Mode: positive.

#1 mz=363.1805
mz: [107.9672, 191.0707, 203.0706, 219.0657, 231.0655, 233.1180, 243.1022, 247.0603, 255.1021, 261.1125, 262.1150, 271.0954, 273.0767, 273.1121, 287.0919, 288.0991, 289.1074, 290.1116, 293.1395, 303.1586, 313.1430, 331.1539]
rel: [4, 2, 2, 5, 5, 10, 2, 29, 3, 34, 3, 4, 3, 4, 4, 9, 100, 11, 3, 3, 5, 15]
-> C20H27O6+; most likely C20H26O6 as [M+H]+. No structure assigned. Elutes at 5.8 min.
Fragment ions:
m/z 219.0657 C12H11O4+
m/z 231.0655 C13H11O4+
m/z 233.1180 C14H17O3+
m/z 247.0603 C13H11O5+
m/z 261.1125 C15H17O4+
m/z 273.1121 C16H17O4+ (C4H10O2 lost)
m/z 289.1074 C16H17O5+ (C4H10O lost)
m/z 331.1539 C19H23O5+ (CH4O lost)

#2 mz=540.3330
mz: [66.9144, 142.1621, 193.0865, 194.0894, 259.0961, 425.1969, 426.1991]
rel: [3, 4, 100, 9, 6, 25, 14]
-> Unknown. Elutes at 5.8 min.

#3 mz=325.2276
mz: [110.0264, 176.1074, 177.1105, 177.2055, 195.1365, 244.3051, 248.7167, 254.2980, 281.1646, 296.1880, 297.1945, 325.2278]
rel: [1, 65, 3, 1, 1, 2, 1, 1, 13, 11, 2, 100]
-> Ion formula C21H29N2O+; adduct and structure open. Elutes at 5.9 min.
Fragment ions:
m/z 176.1074 C11H14NO+
m/z 281.1646 C18H21N2O+ (C3H8 lost)
m/z 296.1880 C19H24N2O+•
m/z 325.2278 C21H29N2O+ precursor

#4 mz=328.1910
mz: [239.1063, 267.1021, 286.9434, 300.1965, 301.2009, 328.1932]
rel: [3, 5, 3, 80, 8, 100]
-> Ion formula C20H26NO3+; adduct and structure open. Elutes at 6.0 min.
Fragment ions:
m/z 239.1063 C16H15O2+ (C4H11NO lost)
m/z 300.1965 C19H26NO2+ (CO lost)
m/z 328.1932 C20H26NO3+ precursor

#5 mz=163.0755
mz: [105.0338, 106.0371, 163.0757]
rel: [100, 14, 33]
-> Ion formula C10H11O2+; adduct and structure open. Possibly formed in the source. Elutes at 6.0 min.
Fragment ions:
m/z 105.0338 C7H5O+ (C3H6O lost)
m/z 163.0757 C10H11O2+ precursor

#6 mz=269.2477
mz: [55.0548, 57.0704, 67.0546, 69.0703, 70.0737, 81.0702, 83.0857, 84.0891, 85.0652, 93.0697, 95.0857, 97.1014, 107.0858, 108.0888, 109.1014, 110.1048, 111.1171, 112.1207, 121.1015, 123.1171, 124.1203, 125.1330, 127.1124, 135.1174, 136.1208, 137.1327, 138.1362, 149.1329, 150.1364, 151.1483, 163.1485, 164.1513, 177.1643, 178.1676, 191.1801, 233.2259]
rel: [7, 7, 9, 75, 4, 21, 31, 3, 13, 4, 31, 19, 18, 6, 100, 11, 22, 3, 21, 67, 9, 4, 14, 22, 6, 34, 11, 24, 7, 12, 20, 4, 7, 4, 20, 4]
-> C17H33O2+; most likely C17H32O2 as [M+H]+. No structure assigned. Elutes at 6.1 min.
Fragment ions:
m/z 55.0548 C4H7+
m/z 57.0704 C4H9+
m/z 67.0546 C5H7+
m/z 69.0703 C5H9+
m/z 81.0702 C6H9+
m/z 83.0857 C6H11+
m/z 85.0652 C5H9O+
m/z 95.0857 C7H11+
m/z 97.1014 C7H13+
m/z 107.0858 C8H11+
m/z 109.1014 C8H13+
m/z 111.1171 C8H15+
m/z 121.1015 C9H13+
m/z 123.1171 C9H15+
m/z 125.1330 C9H17+
m/z 127.1124 C8H15O+
m/z 135.1174 C10H15+
m/z 137.1327 C10H17+
m/z 151.1483 C11H19+
m/z 191.1801 C14H23+ (C3H10O2 lost)
Candidates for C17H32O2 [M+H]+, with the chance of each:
CC(O)CC1C(C)(O)CCC2C(C)(C)CCCC21C 0.16
something else 0.84

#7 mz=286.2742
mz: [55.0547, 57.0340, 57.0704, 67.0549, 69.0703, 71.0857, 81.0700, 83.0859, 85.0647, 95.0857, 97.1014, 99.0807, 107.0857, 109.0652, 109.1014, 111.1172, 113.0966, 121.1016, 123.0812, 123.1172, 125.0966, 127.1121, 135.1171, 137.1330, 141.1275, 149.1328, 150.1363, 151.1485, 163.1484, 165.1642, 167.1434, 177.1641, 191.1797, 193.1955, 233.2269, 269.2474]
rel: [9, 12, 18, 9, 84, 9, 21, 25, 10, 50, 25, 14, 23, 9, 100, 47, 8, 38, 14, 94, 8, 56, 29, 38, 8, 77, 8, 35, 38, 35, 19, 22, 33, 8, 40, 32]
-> C17H36NO2+; most likely C17H32O2 as [M+NH4]+. No structure assigned. Elutes at 6.2 min.
Fragment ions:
m/z 55.0547 C4H7+
m/z 57.0340 C3H5O+
m/z 57.0704 C4H9+
m/z 67.0549 C5H7+
m/z 69.0703 C5H9+
m/z 71.0857 C5H11+
m/z 81.0700 C6H9+
m/z 83.0859 C6H11+
m/z 85.0647 C5H9O+
m/z 95.0857 C7H11+
m/z 97.1014 C7H13+
m/z 99.0807 C6H11O+
m/z 107.0857 C8H11+
m/z 109.0652 C7H9O+
m/z 109.1014 C8H13+
m/z 111.1172 C8H15+
m/z 113.0966 C7H13O+
m/z 121.1016 C9H13+
m/z 123.1172 C9H15+
m/z 125.0966 C8H13O+
m/z 127.1121 C8H15O+
m/z 135.1171 C10H15+
m/z 137.1330 C10H17+
m/z 141.1275 C9H17O+
m/z 149.1328 C11H17+
m/z 151.1485 C11H19+
m/z 191.1797 C14H23+ (C3H13NO2 lost)
m/z 193.1955 C14H25+ (C3H11NO2 lost)
m/z 233.2269 C17H29+ (2 H2O + NH3 lost)
m/z 269.2474 C17H33O2+ (NH3 lost)

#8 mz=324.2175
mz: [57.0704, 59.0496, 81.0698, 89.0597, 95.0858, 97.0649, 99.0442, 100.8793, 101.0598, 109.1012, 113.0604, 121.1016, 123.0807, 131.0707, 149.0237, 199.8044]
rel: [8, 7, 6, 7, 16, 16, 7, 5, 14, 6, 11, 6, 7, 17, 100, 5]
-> Ion formula C18H30NO4+; adduct and structure open. Likely class: Benzene and substituted derivatives. Elutes at 6.2 min.
Fragment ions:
m/z 57.0704 C4H9+
m/z 59.0496 C3H7O+
m/z 81.0698 C6H9+
m/z 95.0858 C7H11+
m/z 97.0649 C6H9O+
m/z 99.0442 C5H7O2+
m/z 101.0598 C5H9O2+
m/z 109.1012 C8H13+
m/z 113.0604 C6H9O2+
m/z 121.1016 C9H13+
m/z 131.0707 C6H11O3+
m/z 149.0237 C8H5O3+
Candidates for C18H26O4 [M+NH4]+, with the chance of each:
Dipentyl phthalate, CCCCCOC(=O)c1ccccc1C(=O)OCCCCC 0.15
bis(2-methylbutan-2-yl) benzene-1,2-dicarboxylate, CCC(C)(C)OC(=O)c1ccccc1C(=O)OC(C)(C)CC 0.04
something else 0.81

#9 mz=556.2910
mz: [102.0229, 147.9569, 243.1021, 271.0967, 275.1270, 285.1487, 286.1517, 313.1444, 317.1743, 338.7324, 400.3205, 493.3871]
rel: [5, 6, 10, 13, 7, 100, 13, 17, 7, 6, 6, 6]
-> Not annotated. Elutes at 6.2 min.

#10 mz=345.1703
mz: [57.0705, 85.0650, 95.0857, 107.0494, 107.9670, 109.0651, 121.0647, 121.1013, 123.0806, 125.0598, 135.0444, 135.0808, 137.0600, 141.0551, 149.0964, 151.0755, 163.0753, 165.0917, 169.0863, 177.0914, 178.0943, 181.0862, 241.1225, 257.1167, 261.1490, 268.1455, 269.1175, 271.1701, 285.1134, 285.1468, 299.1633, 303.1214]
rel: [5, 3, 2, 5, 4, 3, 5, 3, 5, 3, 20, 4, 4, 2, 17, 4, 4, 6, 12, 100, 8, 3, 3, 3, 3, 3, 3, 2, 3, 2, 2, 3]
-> Ion formula C20H25O5+; adduct and structure open. Elutes at 6.2 min.
Fragment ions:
m/z 57.0705 C4H9+
m/z 107.0494 C7H7O+
m/z 121.0647 C8H9O+
m/z 135.0444 C8H7O2+
m/z 137.0600 C8H9O2+
m/z 149.0964 C10H13O+
m/z 163.0753 C10H11O2+
m/z 165.0917 C10H13O2+
m/z 169.0863 C9H13O3+
m/z 177.0914 C11H13O2+

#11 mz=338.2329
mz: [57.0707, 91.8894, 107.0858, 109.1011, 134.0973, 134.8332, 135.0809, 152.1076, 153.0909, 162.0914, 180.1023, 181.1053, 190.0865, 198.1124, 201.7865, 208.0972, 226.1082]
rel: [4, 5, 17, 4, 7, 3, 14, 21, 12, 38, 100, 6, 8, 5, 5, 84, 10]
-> Ion formula C19H32NO4+; adduct and structure open. Elutes at 6.3 min.
Fragment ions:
m/z 107.0858 C8H11+
m/z 109.1011 C8H13+
m/z 134.0973 C9H12N+
m/z 135.0809 C9H11O+
m/z 152.1076 C9H14NO+
m/z 153.0909 C9H13O2+
m/z 162.0914 C10H12NO+
m/z 180.1023 C10H14NO2+
m/z 198.1124 C10H16NO3+
m/z 208.0972 C11H14NO3+
m/z 226.1082 C11H16NO4+

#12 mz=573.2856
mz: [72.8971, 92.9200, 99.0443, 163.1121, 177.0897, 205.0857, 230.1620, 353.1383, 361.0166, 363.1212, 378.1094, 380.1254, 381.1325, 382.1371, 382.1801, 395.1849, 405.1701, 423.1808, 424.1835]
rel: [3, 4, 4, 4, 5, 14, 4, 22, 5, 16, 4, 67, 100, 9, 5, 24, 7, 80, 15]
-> Unknown. Elutes at 6.3 min.

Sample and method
Source: Homo sapiens
Mass spectrometer: Q Exactive
Study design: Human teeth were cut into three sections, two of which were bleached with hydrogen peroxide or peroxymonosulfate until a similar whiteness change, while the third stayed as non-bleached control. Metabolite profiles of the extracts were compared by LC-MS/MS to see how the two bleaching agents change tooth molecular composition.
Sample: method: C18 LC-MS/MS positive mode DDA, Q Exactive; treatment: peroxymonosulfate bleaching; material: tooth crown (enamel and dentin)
Data set: phase 3 300 human teeth samples
Repository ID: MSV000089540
